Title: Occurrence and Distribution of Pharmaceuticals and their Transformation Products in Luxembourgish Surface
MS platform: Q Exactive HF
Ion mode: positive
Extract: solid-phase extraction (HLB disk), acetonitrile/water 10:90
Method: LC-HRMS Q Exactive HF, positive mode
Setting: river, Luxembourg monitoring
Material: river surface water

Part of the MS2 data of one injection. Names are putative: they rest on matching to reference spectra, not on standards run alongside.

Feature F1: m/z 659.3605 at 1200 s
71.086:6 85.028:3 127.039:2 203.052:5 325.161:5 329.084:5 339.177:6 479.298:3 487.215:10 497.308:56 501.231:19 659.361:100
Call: Ion C31H56NaO13+, likely [M+Na]+ of C31H56O13; structure open. (p = 1.00).
Peak assignments: m/z 659.361 C31H56NaO13+ (precursor); m/z 501.231 C22H38NaO11+; m/z 497.308 C25H46NaO8+; m/z 487.215 C21H36NaO11+; m/z 479.298 C25H44NaO7+; m/z 339.177 C16H28NaO6+; m/z 329.084 C12H18NaO9+; m/z 325.161 C15H26NaO6+; m/z 203.052 C6H12NaO6+; m/z 127.039 C6H7O3+; m/z 85.028 C4H5O2+; m/z 71.086 C5H11+

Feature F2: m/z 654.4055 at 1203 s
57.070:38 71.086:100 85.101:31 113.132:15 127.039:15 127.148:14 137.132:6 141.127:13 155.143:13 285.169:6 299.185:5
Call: Ion C31H60NO13+, likely [M+NH4]+ of C31H56O13; structure open. (p = 0.98).
Peak assignments: m/z 299.185 C16H27O5+; m/z 285.169 C15H25O5+; m/z 155.143 C10H19O+; m/z 141.127 C9H17O+; m/z 137.132 C10H17+; m/z 127.148 C9H19+; m/z 127.039 C6H7O3+; m/z 113.132 C8H17+; m/z 85.101 C6H13+; m/z 71.086 C5H11+; m/z 57.070 C4H9+

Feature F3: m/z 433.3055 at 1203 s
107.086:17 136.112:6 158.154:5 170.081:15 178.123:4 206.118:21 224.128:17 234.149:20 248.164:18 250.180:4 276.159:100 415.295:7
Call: Composition C25H41N2O4+; not identified further. (p = 0.99).
Peak assignments: m/z 415.295 C25H39N2O3+ (H2O lost); m/z 276.159 C16H22NO3+; m/z 250.180 C15H24NO2+; m/z 248.164 C15H22NO2+; m/z 234.149 C14H20NO2+; m/z 224.128 C12H18NO3+; m/z 206.118 C12H16NO2+; m/z 178.123 C11H16NO+; m/z 170.081 C8H12NO3+; m/z 158.154 C9H20NO+; m/z 136.112 C9H14N+; m/z 107.086 C8H11+

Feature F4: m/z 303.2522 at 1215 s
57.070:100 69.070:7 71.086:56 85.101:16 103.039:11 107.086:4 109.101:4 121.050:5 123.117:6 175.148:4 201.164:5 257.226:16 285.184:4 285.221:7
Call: Ion C17H35O4+, likely [M+H]+ of C17H34O4; structure open. (p = 0.95).
Peak assignments: m/z 201.164 C15H21+; m/z 123.117 C9H15+; m/z 121.050 C4H9O4+; m/z 109.101 C8H13+; m/z 107.086 C8H11+; m/z 103.039 C4H7O3+; m/z 85.101 C6H13+; m/z 71.086 C5H11+; m/z 69.070 C5H9+; m/z 57.070 C4H9+

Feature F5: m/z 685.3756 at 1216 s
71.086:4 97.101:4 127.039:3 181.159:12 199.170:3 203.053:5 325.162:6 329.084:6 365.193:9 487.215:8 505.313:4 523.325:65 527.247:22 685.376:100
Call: Ion C33H58NaO13+, likely [M+Na]+ of C33H58O13; structure open. (p = 0.94).
Peak assignments: m/z 685.376 C33H58NaO13+ (precursor); m/z 527.247 C24H40NaO11+; m/z 523.325 C27H48NaO8+; m/z 505.313 C27H46NaO7+; m/z 365.193 C18H30NaO6+; m/z 329.084 C12H18NaO9+; m/z 325.162 C15H26NaO6+; m/z 203.053 C6H12NaO6+; m/z 199.170 C12H23O2+; m/z 181.159 C12H21O+; m/z 127.039 C6H7O3+; m/z 97.101 C7H13+; m/z 71.086 C5H11+

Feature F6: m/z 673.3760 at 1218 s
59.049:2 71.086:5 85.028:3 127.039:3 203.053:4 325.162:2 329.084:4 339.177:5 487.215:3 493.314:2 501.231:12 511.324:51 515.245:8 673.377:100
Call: Ion C32H58NaO13+, likely [M+Na]+ of C32H58O13; structure open. (p = 0.98).
Peak assignments: m/z 673.377 C32H58NaO13+ (precursor); m/z 515.245 C23H40NaO11+; m/z 511.324 C26H48NaO8+; m/z 501.231 C22H38NaO11+; m/z 493.314 C26H46NaO7+; m/z 487.215 C21H36NaO11+; m/z 339.177 C16H28NaO6+; m/z 329.084 C12H18NaO9+; m/z 325.162 C15H26NaO6+; m/z 203.053 C6H12NaO6+; m/z 127.039 C6H7O3+; m/z 85.028 C4H5O2+; m/z 71.086 C5H11+; m/z 59.049 C3H7O+

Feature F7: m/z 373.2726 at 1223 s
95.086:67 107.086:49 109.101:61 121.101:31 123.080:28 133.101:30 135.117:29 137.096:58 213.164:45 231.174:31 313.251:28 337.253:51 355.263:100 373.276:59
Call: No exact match. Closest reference: Medrysone, CC(=O)C1CCC2C3CC(C)C4=CC(=O)CCC4(C)C3C(O)CC12C ([M+H]+ 345.2424), shifted by +28.0313 (+C2H4). Likely C24H36O3, observed as [M+H]+. The formula is firmer than the structure.
Peak assignments: m/z 373.276 C24H37O3+ (precursor); m/z 355.263 C24H35O2+ (H2O lost); m/z 337.253 C24H33O+ (2 H2O lost); m/z 313.251 C22H33O+ (C2H4O2 lost); m/z 213.164 C16H21+; m/z 137.096 C9H13O+; m/z 135.117 C10H15+; m/z 133.101 C10H13+; m/z 123.080 C8H11O+; m/z 121.101 C9H13+; m/z 109.101 C8H13+; m/z 107.086 C8H11+; m/z 95.086 C7H11+

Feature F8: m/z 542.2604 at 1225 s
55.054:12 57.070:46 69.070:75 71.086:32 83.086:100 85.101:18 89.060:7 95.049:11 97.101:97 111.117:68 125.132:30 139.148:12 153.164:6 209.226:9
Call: Ion C27H44NO6S2+, likely [M+NH4]+ of C27H40O6S2; structure open. This ion alone may not settle the call. (p = 0.91).
Peak assignments: m/z 209.226 C15H29+; m/z 153.164 C11H21+; m/z 139.148 C10H19+; m/z 125.132 C9H17+; m/z 111.117 C8H15+; m/z 97.101 C7H13+; m/z 95.049 C6H7O+; m/z 85.101 C6H13+; m/z 83.086 C6H11+; m/z 71.086 C5H11+; m/z 69.070 C5H9+; m/z 57.070 C4H9+; m/z 55.054 C4H7+

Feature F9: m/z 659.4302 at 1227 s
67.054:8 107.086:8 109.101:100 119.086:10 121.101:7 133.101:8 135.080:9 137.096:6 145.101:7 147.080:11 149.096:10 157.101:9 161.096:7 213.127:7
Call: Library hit: Fucoxanthin; C42H58O6; [M+H]+; CC(=O)OC1CC(C)(C)C(=C=CC(C)=CC=CC(C)=CC=CC=C(C)C=CC=C(C)C(=O)CC23OC2(C)CC(O)CC3(C)C)C(C)(O)C1.
Peak assignments: m/z 213.127 C15H17O+; m/z 161.096 C11H13O+; m/z 157.101 C12H13+; m/z 149.096 C10H13O+; m/z 147.080 C10H11O+; m/z 145.101 C11H13+; m/z 137.096 C9H13O+; m/z 135.080 C9H11O+; m/z 133.101 C10H13+; m/z 121.101 C9H13+; m/z 119.086 C9H11+; m/z 109.101 C8H13+; m/z 107.086 C8H11+; m/z 67.054 C5H7+

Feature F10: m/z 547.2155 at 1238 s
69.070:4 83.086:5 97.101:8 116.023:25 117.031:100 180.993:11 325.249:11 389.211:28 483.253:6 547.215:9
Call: Ion C27H40NaO6S2+, likely [M+Na]+ of C27H40O6S2; structure open. (p = 0.97).
Peak assignments: m/z 547.215 C27H40NaO6S2+ (precursor); m/z 483.253 C27H40NaO4S+ (O2S lost); m/z 325.249 C21H34NaO+; m/z 180.993 C6H6NaO3S+; m/z 117.031 C6H6NaO+; m/z 116.023 C6H5NaO+•; m/z 97.101 C7H13+; m/z 83.086 C6H11+; m/z 69.070 C5H9+
Candidates for C27H40O6S2 [M+Na]+, with the chance of each: diphenyl pentadecane-1,1-disulfonate, CCCCCCCCCCCCCCC(S(=O)(=O)Oc1ccccc1)S(=O)(=O)Oc1ccccc1 (0.49); something else (0.51)

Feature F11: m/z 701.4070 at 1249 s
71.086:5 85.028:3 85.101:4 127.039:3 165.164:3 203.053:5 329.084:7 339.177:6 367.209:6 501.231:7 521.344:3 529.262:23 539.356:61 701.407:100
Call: Ion C34H62NaO13+, likely [M+Na]+ of C34H62O13; structure open. (p = 1.00).
Peak assignments: m/z 701.407 C34H62NaO13+ (precursor); m/z 539.356 C28H52NaO8+; m/z 529.262 C24H42NaO11+; m/z 521.344 C28H50NaO7+; m/z 501.231 C22H38NaO11+; m/z 367.209 C18H32NaO6+; m/z 339.177 C16H28NaO6+; m/z 329.084 C12H18NaO9+; m/z 203.053 C6H12NaO6+; m/z 165.164 C12H21+; m/z 127.039 C6H7O3+; m/z 85.101 C6H13+; m/z 85.028 C4H5O2+; m/z 71.086 C5H11+

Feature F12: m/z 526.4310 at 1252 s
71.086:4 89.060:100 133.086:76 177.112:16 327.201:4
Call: Ion C27H60NO8+, likely [M+NH4]+ of C27H56O8; structure open. (p = 0.97).
Peak assignments: m/z 327.201 C14H31O8+; m/z 71.086 C5H11+
Candidates for C27H56O8 [M+NH4]+, with the chance of each: CCCCCCCCCCCCCOCCOCCOCCOCCOCCOCCOCCO (0.19); CCCCCCCCCCCC(C)OCCOCCOCCOCCOCCOCCOCCO (in silico) (0.10); something else (0.71)

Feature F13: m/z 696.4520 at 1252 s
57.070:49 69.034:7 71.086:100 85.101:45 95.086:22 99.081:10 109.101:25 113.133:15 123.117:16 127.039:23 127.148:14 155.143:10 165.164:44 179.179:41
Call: Ion C34H66NO13+, likely [M+NH4]+ of C34H62O13; structure open. This ion alone may not settle the call. (p = 0.91).
Peak assignments: m/z 179.179 C13H23+; m/z 165.164 C12H21+; m/z 155.143 C10H19O+; m/z 127.148 C9H19+; m/z 127.039 C6H7O3+; m/z 123.117 C9H15+; m/z 113.133 C8H17+; m/z 109.101 C8H13+; m/z 99.081 C6H11O+; m/z 95.086 C7H11+; m/z 85.101 C6H13+; m/z 71.086 C5H11+; m/z 69.034 C4H5O+; m/z 57.070 C4H9+

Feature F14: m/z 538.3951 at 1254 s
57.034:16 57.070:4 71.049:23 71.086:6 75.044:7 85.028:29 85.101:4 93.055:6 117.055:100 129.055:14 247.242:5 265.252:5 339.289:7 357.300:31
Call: Ion C27H56NO9+, likely [M+NH4]+ of C27H52O9; structure open. (p = 0.99).
Peak assignments: m/z 357.300 C21H41O4+; m/z 265.252 C18H33O+; m/z 247.242 C18H31+; m/z 129.055 C6H9O3+; m/z 117.055 C5H9O3+; m/z 93.055 C3H9O3+; m/z 85.101 C6H13+; m/z 85.028 C4H5O2+; m/z 75.044 C3H7O2+; m/z 71.086 C5H11+; m/z 71.049 C4H7O+; m/z 57.070 C4H9+; m/z 57.034 C3H5O+

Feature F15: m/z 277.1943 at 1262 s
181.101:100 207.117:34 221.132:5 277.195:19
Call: Level 4: C21H25+.
Peak assignments: m/z 277.195 C21H25+ (precursor); m/z 221.132 C17H17+ (C4H8 lost); m/z 207.117 C16H15+ (C5H10 lost); m/z 181.101 C14H13+ (C7H12 lost)

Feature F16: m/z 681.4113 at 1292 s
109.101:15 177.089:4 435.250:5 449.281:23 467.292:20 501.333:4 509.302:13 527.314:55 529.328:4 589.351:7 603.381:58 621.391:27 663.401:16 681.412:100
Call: Ion C42H58NaO6+, likely [M+Na]+ of C42H58O6; structure open. Likely class: Prenol lipids. (p = 0.97).
Peak assignments: m/z 681.412 C42H58NaO6+ (precursor); m/z 663.401 C42H56NaO5+ (H2O lost); m/z 621.391 C40H54NaO4+ (C2H4O2 lost); m/z 529.328 C33H46NaO4+; m/z 501.333 C32H46NaO3+; m/z 435.250 C26H36NaO4+; m/z 177.089 C9H14NaO2+; m/z 109.101 C8H13+
Candidates for C42H58O6 [M+Na]+, with the chance of each: Fucoxanthin, CC(=O)OC1CC(C)(C)C(=C=CC(C)=CC=CC(C)=CC=CC=C(C)C=CC=C(C)C(=O)CC23OC2(C)CC(O)CC3(C)C)C(C)(O)C1 (0.30); something else (0.70)
